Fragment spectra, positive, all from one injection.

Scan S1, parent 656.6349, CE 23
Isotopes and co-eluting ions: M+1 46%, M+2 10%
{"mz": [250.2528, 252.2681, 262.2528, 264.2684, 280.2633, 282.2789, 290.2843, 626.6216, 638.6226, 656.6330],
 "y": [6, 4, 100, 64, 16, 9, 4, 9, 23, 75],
 "ann": ["C17H32N+", "C17H34N+", "C18H32N+", "C18H34N+", "C18H34NO+", "C18H36NO+", "", "C43H80NO+", "C44H80NO+", "precursor"]}
Interpretation: Ion formula C44H82NO2+; adduct and structure open. Eluted at 9.1 min.

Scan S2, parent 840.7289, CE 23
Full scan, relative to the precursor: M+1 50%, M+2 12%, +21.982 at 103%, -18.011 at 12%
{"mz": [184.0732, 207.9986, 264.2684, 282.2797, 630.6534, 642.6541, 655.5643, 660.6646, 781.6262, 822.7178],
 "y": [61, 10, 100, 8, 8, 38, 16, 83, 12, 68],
 "ann": ["", "", "C18H34N+", "C18H36NO+", "C43H84NO+", "C44H84NO+", "", "C44H86NO2+", "", "C50H96NO7+"]}
Interpretation: [M+H]+ of HexCer 18:1;O2/26:0, C50H97NO8 (rule-based lipid annotation). Eluted at 9.1 min.

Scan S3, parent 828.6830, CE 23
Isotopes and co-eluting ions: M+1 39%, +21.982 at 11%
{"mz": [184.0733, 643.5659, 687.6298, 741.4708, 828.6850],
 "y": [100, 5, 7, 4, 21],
 "ann": ["C5H15NO4P+", "", "C45H83O4+", "", "precursor"]}
Interpretation: [M+H]+ of PC O-40:2, C48H94NO7P (rule-based lipid annotation). Eluted at 9.1 min.

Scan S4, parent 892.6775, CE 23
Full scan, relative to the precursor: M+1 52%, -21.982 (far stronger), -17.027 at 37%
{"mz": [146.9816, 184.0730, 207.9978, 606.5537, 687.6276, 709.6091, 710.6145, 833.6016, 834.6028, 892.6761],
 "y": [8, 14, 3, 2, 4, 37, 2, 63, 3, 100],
 "ann": ["C2H5NaO4P+", "", "C3H8NNaO6P+", "", "", "", "", "C47H87NaO8P+", "", "precursor"]}
Interpretation: Ion C50H96NNaO8P+, likely [M+Na]+ of C50H96NO8P; structure open. Class: Glycerophospholipids. Eluted at 9.1 min.

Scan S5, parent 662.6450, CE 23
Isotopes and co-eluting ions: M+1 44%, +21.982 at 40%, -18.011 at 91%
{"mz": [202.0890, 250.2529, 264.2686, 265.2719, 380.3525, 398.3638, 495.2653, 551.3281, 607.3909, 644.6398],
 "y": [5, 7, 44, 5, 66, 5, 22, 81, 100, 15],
 "ann": ["", "C17H32N+", "C18H34N+", "", "C24H46NO2+", "C24H48NO3+", "", "", "", ""]}
Interpretation: Lipid: Cer 18:1;O2/25:1 (C43H83NO3, [M+H]+). Eluted at 9.1 min.

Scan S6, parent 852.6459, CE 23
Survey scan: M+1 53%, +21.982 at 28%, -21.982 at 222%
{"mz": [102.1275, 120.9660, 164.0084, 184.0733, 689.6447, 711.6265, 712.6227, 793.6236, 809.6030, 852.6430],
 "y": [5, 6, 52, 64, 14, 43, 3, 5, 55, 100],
 "ann": ["C6H16N+", "", "C2H8NNaO4P+", "", "C45H85O4+", "C45H84NaO4+", "", "", "C45H87NaO8P+", "precursor"]}
Interpretation: Ion formula C47H92NNaO8P+; adduct and structure open. Class: Glycerophospholipids. Eluted at 9.2 min.

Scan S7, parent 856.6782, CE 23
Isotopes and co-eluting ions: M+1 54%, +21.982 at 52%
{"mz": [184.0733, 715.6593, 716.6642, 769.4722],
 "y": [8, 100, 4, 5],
 "ann": ["C5H15NO4P+", "C47H87O4+", "", ""]}
Interpretation: Ion formula C49H95NO8P+; adduct and structure open. Class: Glycerophospholipids. Eluted at 9.3 min.

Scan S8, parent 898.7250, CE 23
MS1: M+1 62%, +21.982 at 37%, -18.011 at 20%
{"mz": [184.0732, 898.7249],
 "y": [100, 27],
 "ann": ["C5H15NO4P+", "precursor"]}
Interpretation: Ion C52H101NO8P+, likely [M+H]+ of C52H100NO8P; structure open. Class: Glycerophospholipids. Eluted at 9.5 min.

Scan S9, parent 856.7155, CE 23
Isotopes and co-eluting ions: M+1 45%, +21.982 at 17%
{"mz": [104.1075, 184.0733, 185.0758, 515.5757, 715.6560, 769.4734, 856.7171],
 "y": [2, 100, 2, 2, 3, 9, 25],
 "ann": ["", "C5H15NO4P+", "", "", "", "", "precursor"]}
Interpretation: [M+H]+ of PC O-42:2, C50H98NO7P (rule-based lipid annotation). Only the total of carbons and double bonds is known. Eluted at 9.6 min.

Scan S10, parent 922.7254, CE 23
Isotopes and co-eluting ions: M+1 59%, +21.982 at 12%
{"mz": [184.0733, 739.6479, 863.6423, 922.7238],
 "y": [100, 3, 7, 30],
 "ann": ["C5H15NO4P+", "", "", "precursor"]}
Interpretation: [M+H]+ of PC 46:4, C54H100NO8P (rule-based lipid annotation). Only the total of carbons and double bonds is known. Eluted at 9.7 min.

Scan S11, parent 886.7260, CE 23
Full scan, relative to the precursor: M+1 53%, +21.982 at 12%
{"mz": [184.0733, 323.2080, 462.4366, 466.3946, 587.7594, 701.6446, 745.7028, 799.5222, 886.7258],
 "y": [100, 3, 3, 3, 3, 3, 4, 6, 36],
 "ann": ["C5H15NO4P+", "", "", "", "", "", "", "", "precursor"]}
Interpretation: phosphatidylcholine; PC 43:1; C51H100NO8P; [M+H]+. Eluted at 9.8 min.

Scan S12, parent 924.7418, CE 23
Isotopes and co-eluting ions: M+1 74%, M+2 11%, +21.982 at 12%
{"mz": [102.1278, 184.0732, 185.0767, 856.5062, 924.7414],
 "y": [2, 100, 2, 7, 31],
 "ann": ["", "C5H15NO4P+", "", "", "precursor"]}
Interpretation: Lipid: PC 46:3 (C54H102NO8P, [M+H]+). Eluted at 9.8 min.

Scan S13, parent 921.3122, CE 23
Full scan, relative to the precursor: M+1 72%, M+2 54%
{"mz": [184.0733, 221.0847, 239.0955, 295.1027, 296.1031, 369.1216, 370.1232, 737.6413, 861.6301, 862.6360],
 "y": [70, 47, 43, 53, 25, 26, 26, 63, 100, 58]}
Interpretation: No annotation. Eluted at 9.8 min.

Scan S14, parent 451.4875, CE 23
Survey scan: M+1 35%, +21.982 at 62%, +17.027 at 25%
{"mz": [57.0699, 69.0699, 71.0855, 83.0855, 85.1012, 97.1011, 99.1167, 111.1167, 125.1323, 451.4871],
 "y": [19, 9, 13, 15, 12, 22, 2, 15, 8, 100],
 "ann": ["C4H9+", "C5H9+", "C5H11+", "C6H11+", "C6H13+", "C7H13+", "C7H15+", "C8H15+", "C9H17+", "precursor"]}
Interpretation: Ion formula C31H63O+; adduct and structure open. Eluted at 9.9 min.

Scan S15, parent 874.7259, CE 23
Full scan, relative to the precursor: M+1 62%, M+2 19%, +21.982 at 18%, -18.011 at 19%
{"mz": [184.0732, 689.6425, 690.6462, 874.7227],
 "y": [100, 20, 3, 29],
 "ann": ["C5H15NO4P+", "C45H85O4+", "", "precursor"]}
Interpretation: Fragments are those of a phosphatidylcholine. Mass fits PC 42:0, C50H100NO8P, as [M+H]+. Sum composition; the individual chains are not resolved. Eluted at 10.0 min.

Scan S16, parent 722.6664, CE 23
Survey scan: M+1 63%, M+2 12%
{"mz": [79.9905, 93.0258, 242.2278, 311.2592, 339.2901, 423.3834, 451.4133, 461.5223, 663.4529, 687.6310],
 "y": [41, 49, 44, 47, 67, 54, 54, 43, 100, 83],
 "ann": ["", "", "", "", "C21H39O3+", "C27H51O3+", "C29H55O3+", "", "", ""]}
Interpretation: Level 3: DG 42:2 | C45H84O5 | [M+NH4]+. Eluted at 10.0 min.

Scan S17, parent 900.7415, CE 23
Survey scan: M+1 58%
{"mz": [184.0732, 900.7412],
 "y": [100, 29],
 "ann": ["C5H15NO4P+", "precursor"]}
Interpretation: [M+H]+ of PC 44:1, C52H102NO8P. Eluted at 10.2 min.

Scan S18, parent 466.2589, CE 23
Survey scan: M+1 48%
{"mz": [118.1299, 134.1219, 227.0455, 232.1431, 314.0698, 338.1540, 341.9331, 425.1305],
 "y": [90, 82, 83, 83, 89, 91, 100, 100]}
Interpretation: Unassigned. Eluted at 10.3 min.

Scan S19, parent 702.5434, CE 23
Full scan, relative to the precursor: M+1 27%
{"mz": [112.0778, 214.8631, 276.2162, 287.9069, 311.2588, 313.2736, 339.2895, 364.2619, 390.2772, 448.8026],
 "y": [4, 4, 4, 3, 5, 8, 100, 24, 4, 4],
 "ann": ["", "", "", "", "C19H35O3+", "C19H37O3+", "C21H39O3+", "C18H39NO4P+", "C20H41NO4P+", ""]}
Interpretation: Ion C39H77NO7P+, likely [M+H]+ of C39H76NO7P; structure open. Class: Glycerophospholipids. Eluted at 10.3 min.

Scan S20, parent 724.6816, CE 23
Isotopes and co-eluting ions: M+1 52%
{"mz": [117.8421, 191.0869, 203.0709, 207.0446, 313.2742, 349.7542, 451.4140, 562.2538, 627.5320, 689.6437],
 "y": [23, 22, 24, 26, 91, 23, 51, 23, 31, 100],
 "ann": ["", "", "", "", "C19H37O3+", "", "C29H55O3+", "", "", "C45H85O4+"]}
Interpretation: Lipid: DG 16:0_26:1 (C45H86O5, [M+NH4]+). Eluted at 10.4 min.

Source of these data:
Organism: Homo sapiens
Acquired on: Thermo Orbitrap Exploris 240
Treatment: HCMV infection (TB40/E-GFP)
Time: 72 hours post infection
Strain: HFF-hTERT fibroblasts
Material: cultured fibroblast cells
This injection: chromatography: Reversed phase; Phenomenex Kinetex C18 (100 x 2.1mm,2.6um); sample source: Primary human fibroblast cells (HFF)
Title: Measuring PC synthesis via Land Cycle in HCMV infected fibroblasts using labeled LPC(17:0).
